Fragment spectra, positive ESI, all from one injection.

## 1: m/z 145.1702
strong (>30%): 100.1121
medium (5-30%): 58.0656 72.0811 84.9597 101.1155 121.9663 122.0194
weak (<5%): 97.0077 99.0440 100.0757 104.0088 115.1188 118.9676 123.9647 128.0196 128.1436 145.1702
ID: Likely formula C8H20N2 ([M+H]+, ion C8H21N2+). Class: Organonitrogen compounds. RT = 4 s.
Peak formulas, by exact mass: m/z 58.0656 C3H8N+ loss of C5H13N; m/z 72.0811 C4H10N+ loss of C4H11N; m/z 100.1121 C6H14N+ loss of C2H7N; m/z 145.1702 C8H21N2+ (precursor)

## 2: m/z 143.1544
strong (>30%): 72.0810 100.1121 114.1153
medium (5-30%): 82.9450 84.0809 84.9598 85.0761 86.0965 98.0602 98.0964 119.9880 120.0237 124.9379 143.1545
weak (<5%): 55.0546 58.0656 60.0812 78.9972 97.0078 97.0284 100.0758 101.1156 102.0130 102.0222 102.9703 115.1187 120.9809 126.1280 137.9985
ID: Ion formula C8H19N2+; adduct and structure open. RT = 13 s.
Peak formulas, by exact mass: m/z 58.0656 C3H8N+ loss of C5H11N; m/z 72.0810 C4H10N+ loss of C4H9N; m/z 84.0809 C5H10N+ loss of C3H9N; m/z 85.0761 C4H9N2+ loss of C4H10; m/z 86.0965 C5H12N+ loss of C3H7N; m/z 98.0964 C6H12N+ loss of C2H7N; m/z 100.1121 C6H14N+ loss of C2H5N; m/z 143.1545 C8H19N2+ (precursor)

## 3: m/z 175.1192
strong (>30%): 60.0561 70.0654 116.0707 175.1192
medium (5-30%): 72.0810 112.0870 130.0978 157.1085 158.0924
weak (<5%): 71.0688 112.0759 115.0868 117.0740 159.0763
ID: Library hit: Arginine; C6H14N4O2; [M+H]+; OC(=O)C(N)CCCNC(=N)N. Belongs to Organic acids and derivatives / Carboxylic acids and derivatives. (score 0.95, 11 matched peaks). RT = 14 s.
Peak formulas, by exact mass: m/z 70.0654 C4H8N+; m/z 72.0810 C4H10N+; m/z 112.0870 C5H10N3+ loss of CH5NO2; m/z 115.0868 C5H11N2O+ loss of CH4N2O; m/z 116.0707 C5H10NO2+ loss of CH5N3; m/z 130.0978 C5H12N3O+ loss of CH3NO; m/z 157.1085 C6H13N4O+ loss of H2O; m/z 158.0924 C6H12N3O2+ loss of NH3; m/z 175.1192 C6H15N4O2+ (precursor)

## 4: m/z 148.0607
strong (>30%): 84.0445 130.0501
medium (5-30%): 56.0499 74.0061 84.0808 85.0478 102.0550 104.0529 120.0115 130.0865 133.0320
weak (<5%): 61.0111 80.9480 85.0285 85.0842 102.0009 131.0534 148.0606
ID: C5H9NO4, seen as [M+H]+; assigned to glutamic acid, NC(CCC(=O)O)C(=O)O. Class: Carboxylic acids and derivatives. RT = 16 s.
Peak formulas, by exact mass: m/z 56.0499 C3H6N+ loss of C2H4O4; m/z 84.0445 C4H6NO+ loss of CH2O2 + H2O; m/z 102.0550 C4H8NO2+ loss of CH2O2; m/z 130.0501 C5H8NO3+ loss of H2O; m/z 148.0606 C5H10NO4+ (precursor)
Structure candidates for C5H9NO4 [M+H]+, most likely first: glutamic acid, NC(CCC(=O)O)C(=O)O (0.99); other (0.01)

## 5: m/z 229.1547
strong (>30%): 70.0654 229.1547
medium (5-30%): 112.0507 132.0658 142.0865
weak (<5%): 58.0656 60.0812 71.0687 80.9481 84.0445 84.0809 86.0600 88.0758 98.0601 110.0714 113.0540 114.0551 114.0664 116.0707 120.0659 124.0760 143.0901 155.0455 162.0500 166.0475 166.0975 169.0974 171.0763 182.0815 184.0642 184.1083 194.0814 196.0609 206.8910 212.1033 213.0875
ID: Ion formula C11H21N2O3+; adduct and structure open. RT = 16 s.
Peak formulas, by exact mass: m/z 60.0812 C3H10N+; m/z 70.0654 C4H8N+; m/z 86.0600 C4H8NO+; m/z 98.0601 C5H8NO+; m/z 116.0707 C5H10NO2+; m/z 132.0658 C5H10NO3+ loss of C6H11N; m/z 142.0865 C7H12NO2+ loss of C4H9NO; m/z 229.1547 C11H21N2O3+ (precursor)
Structure candidates for C11H20N2O3 [M]+, most likely first: Tmap, CC(C(=O)N1CCCC1C(=O)[O-])[N+](C)(C)C (0.11); other (0.89)

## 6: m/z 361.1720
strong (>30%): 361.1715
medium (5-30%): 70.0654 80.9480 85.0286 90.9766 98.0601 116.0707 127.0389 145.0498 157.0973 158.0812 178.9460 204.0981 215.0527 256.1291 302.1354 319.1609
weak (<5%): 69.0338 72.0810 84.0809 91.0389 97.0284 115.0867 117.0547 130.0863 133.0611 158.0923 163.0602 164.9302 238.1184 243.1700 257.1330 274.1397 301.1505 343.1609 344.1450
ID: Likely formula C14H24N4O7 ([M+H]+, ion C14H25N4O7+). RT = 17 s.
Peak formulas, by exact mass: m/z 69.0338 C4H5O+; m/z 70.0654 C4H8N+; m/z 72.0810 C4H10N+; m/z 84.0809 C5H10N+; m/z 85.0286 C4H5O2+; m/z 91.0389 C3H7O3+; m/z 97.0284 C5H5O2+; m/z 98.0601 C5H8NO+; m/z 115.0867 C5H11N2O+; m/z 116.0707 C5H10NO2+; m/z 117.0547 C5H9O3+; m/z 127.0389 C6H7O3+; m/z 130.0863 C6H12NO2+; m/z 133.0611 C4H9N2O3+; m/z 145.0498 C6H9O4+; m/z 157.0973 C7H13N2O2+; m/z 158.0812 C7H12NO3+; m/z 158.0923 C6H12N3O2+; m/z 163.0602 C6H11O5+; m/z 204.0981 C7H14N3O4+; m/z 238.1184 C11H16N3O3+; m/z 243.1700 C12H23N2O3+; m/z 256.1291 C11H18N3O4+; m/z 274.1397 C11H20N3O5+ loss of C3H5NO2; m/z 301.1505 C12H21N4O5+ loss of C2H4O2; m/z 302.1354 C12H20N3O6+ loss of C2H5NO; m/z 319.1609 C12H23N4O6+ loss of C2H2O; m/z 343.1609 C14H23N4O6+ loss of H2O; m/z 344.1450 C14H22N3O7+ loss of NH3; m/z 361.1715 C14H25N4O7+ (precursor)
Structure candidates for C14H24N4O7 [M+H]+, most likely first: CC(=O)NC(CCCN=C1NC(=O)C(CC(O)C(O)CO)N1)C(=O)O (in silico) (0.16); other (0.84)

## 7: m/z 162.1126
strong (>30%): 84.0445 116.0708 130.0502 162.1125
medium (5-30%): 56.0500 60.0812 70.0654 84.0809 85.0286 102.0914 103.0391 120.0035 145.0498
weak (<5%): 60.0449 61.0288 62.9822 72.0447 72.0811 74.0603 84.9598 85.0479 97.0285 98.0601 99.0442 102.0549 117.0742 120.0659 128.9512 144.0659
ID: Ion formula C7H16NO3+; adduct and structure open. Class: Organonitrogen compounds. RT = 17 s.
Peak formulas, by exact mass: m/z 56.0500 C3H6N+; m/z 60.0812 C3H10N+; m/z 70.0654 C4H8N+ loss of C3H8O3; m/z 84.0445 C4H6NO+ loss of C3H10O2; m/z 84.0809 C5H10N+ loss of C2H6O3; m/z 85.0286 C4H5O2+ loss of C3H11NO; m/z 102.0914 C5H12NO+ loss of C2H4O2; m/z 103.0391 C4H7O3+ loss of C3H9N; m/z 116.0708 C5H10NO2+ loss of C2H6O; m/z 162.1125 C7H16NO3+ (precursor)

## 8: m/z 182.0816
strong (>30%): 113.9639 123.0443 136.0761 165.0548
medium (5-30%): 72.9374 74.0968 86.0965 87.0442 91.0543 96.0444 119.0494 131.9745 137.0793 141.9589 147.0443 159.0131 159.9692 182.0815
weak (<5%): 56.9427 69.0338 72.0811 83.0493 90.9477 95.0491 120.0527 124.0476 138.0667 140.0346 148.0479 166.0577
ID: C9H11NO3, seen as [M+H]+; assigned to Tyrosine, NC(Cc1ccc(O)cc1)C(=O)O. Class: Carboxylic acids and derivatives. RT = 17 s.
Peak formulas, by exact mass: m/z 87.0442 C4H7O2+ loss of C5H5NO; m/z 91.0543 C7H7+ benzyl/tropylium; m/z 96.0444 C5H6NO+ loss of C4H6O2; m/z 119.0494 C8H7O+ loss of CH5NO2; m/z 123.0443 C7H7O2+ loss of C2H5NO; m/z 136.0761 C8H10NO+ tyrosine immonium; m/z 140.0346 C6H6NO3+ loss of C3H6; m/z 147.0443 C9H7O2+ loss of H2O + NH3; m/z 165.0548 C9H9O3+ loss of NH3; m/z 182.0815 C9H12NO3+ (precursor)
Structure candidates for C9H11NO3 [M+H]+, most likely first: Tyrosine, NC(Cc1ccc(O)cc1)C(=O)O (0.93); other (0.07)

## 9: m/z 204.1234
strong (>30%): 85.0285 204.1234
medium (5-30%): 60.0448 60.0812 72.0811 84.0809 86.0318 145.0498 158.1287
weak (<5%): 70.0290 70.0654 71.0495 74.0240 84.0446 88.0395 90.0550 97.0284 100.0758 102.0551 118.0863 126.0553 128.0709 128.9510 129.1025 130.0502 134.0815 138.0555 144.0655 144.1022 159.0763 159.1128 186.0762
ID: Ion formula C9H18NO4+; adduct and structure open. Class: Carboxylic acids and derivatives. RT = 19 s.
Peak formulas, by exact mass: m/z 60.0448 C2H6NO+; m/z 60.0812 C3H10N+; m/z 70.0654 C4H8N+; m/z 72.0811 C4H10N+; m/z 84.0809 C5H10N+; m/z 85.0285 C4H5O2+; m/z 90.0550 C3H8NO2+; m/z 100.0758 C5H10NO+; m/z 118.0863 C5H12NO2+ loss of C4H6O2; m/z 126.0553 C6H8NO2+ loss of C3H10O2; m/z 128.0709 C6H10NO2+ loss of C3H8O2; m/z 144.1022 C7H14NO2+ loss of C2H4O2; m/z 145.0498 C6H9O4+ loss of C3H9N; m/z 204.1234 C9H18NO4+ (precursor)

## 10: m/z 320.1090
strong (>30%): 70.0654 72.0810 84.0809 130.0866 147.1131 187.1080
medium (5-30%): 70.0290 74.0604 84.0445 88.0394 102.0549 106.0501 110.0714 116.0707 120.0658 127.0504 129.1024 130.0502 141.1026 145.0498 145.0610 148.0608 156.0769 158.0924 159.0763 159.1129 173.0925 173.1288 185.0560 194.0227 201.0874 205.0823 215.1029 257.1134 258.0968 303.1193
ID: Likely formula C11H17N3O8 ([M+H]+, ion C11H18N3O8+). RT = 19 s.
Peak formulas, by exact mass: m/z 70.0290 C3H4NO+; m/z 70.0654 C4H8N+; m/z 72.0810 C4H10N+; m/z 74.0604 C3H8NO+; m/z 84.0445 C4H6NO+; m/z 84.0809 C5H10N+; m/z 88.0394 C3H6NO2+; m/z 102.0549 C4H8NO2+; m/z 106.0501 C3H8NO3+; m/z 110.0714 C5H8N3+; m/z 116.0707 C5H10NO2+; m/z 120.0658 C4H10NO3+; m/z 127.0504 C5H7N2O2+; m/z 129.1024 C6H13N2O+; m/z 130.0502 C5H8NO3+; m/z 130.0866 C6H12NO2+; m/z 141.1026 C7H13N2O+; m/z 145.0498 C6H9O4+; m/z 145.0610 C5H9N2O3+; m/z 147.1131 C6H15N2O2+; m/z 148.0608 C5H10NO4+; m/z 156.0769 C6H10N3O2+; m/z 158.0924 C6H12N3O2+; m/z 159.0763 C6H11N2O3+; m/z 159.1129 C7H15N2O2+; m/z 173.0925 C7H13N2O3+; m/z 173.1288 C8H17N2O2+; m/z 185.0560 C7H9N2O4+; m/z 187.1080 C8H15N2O3+; m/z 201.0874 C8H13N2O4+; m/z 205.0823 C7H13N2O5+; m/z 215.1029 C9H15N2O4+
Structure candidates for C11H17N3O8 [M+H]+, most likely first: Asp-Gly-Glu, NC(CC(=O)O)C(=O)NCC(=O)NC(CCC(=O)O)C(=O)O (0.26); other (0.74)

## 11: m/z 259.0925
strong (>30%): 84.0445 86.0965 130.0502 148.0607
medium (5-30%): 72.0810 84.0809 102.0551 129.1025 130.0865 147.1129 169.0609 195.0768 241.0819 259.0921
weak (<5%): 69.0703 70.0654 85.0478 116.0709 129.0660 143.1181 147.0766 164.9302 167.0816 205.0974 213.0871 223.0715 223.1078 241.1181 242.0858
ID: Ion formula C10H15N2O6+; adduct and structure open. Class: Carboxylic acids and derivatives. RT = 21 s.
Peak formulas, by exact mass: m/z 72.0810 C4H10N+; m/z 84.0445 C4H6NO+; m/z 84.0809 C5H10N+; m/z 86.0965 C5H12N+; m/z 102.0551 C4H8NO2+; m/z 129.1025 C6H13N2O+; m/z 130.0502 C5H8NO3+; m/z 130.0865 C6H12NO2+; m/z 147.0766 C5H11N2O3+; m/z 148.0607 C5H10NO4+; m/z 169.0609 C7H9N2O3+ loss of C3H6O3; m/z 195.0768 C9H11N2O3+ loss of CH2O2 + H2O; m/z 213.0871 C9H13N2O4+ loss of CH2O2; m/z 241.0819 C10H13N2O5+ loss of H2O; m/z 259.0921 C10H15N2O6+ (precursor)
Structure candidates, most likely first: PyroGlu-Glu, O=C(O)CCC(NC(=O)C1CCC(=O)N1)C(=O)O as [M+H]+ (0.16); Glu-glu, NC(CCC(=O)O)C(=O)NC(CCC(=O)O)C(=O)O as [M+H-H2O]+ (0.05); other (0.79)

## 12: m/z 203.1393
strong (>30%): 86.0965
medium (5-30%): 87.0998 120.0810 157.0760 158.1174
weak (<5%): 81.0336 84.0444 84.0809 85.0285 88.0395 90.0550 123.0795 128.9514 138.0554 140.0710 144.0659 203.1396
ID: Likely formula C9H18N2O3 ([M+H]+, ion C9H19N2O3+). Class: Carboxylic acids and derivatives. RT = 25 s.
Peak formulas, by exact mass: m/z 86.0965 C5H12N+; m/z 120.0810 C8H10N+ loss of CH9NO3; m/z 158.1174 C8H16NO2+ loss of CH3NO; m/z 203.1396 C9H19N2O3+ (precursor)
Structure candidates for C9H18N2O3 [M+H]+, most likely first: Leu-ala, CC(C)CC(N)C(=O)NC(C)C(=O)O (0.22); H-ile-ala-oh, CCC(C)C(N)C(=O)NC(C)C(=O)O (0.06); other (0.72)

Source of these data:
Organism: Mus musculus
MS platform: Q Exactive
Study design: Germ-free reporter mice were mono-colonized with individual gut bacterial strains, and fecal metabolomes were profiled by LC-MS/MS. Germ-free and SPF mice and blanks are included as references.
Treatment: mono-colonized with Akkermansia muciniphila
Material: feces
Data set: Mono-Colonized GF Reporter Mice
Repository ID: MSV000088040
